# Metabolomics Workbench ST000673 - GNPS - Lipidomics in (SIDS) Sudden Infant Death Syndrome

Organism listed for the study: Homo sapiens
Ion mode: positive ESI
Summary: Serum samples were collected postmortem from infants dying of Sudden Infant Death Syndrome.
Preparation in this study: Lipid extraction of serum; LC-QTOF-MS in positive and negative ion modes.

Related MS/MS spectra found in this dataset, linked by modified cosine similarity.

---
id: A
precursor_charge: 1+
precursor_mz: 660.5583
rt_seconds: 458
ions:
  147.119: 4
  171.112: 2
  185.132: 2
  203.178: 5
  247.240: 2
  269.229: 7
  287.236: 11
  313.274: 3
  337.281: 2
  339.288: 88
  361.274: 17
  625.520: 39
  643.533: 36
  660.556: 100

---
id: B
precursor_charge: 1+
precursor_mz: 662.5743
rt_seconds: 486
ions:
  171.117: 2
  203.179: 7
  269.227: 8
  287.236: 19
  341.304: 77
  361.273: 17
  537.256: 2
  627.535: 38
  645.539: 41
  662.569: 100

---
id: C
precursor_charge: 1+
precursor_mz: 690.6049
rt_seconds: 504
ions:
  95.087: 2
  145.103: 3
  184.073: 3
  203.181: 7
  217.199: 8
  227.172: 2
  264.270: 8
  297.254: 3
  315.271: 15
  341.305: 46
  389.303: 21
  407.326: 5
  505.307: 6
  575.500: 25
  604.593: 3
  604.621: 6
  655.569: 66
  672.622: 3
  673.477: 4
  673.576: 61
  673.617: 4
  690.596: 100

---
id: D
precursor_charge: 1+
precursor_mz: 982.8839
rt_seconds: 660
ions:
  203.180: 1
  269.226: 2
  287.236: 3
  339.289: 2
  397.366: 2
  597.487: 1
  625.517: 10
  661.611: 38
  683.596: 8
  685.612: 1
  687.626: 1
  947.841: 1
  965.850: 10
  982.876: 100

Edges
B to C: +28.031, +C2H4
A to B: +2.016, +H2
A to D: +322.326, +C22H42O

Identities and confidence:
C: DG 18:0_22:4, C43H76O5, [M+NH4]+; diacylglycerol by its class-specific fragments.
B: Fragments: 627.535 C41H71O4+, 341.304 C21H41O3+. DG 18:0_20:4, C41H72O5, [M+NH4]+; diacylglycerol by its class-specific fragments.
A: Fragments are those of a diacylglycerol. Mass fits DG 18:1_20:4, C41H70O5, as [M+NH4]+.
D: Main product ions: 965.850 C63H113O6+, 683.596 C45H79O4+, 661.611 C43H81O4+, 625.517 C41H69O4+. Level 3: TG 60:5 | C63H112O6 | [M+NH4]+.
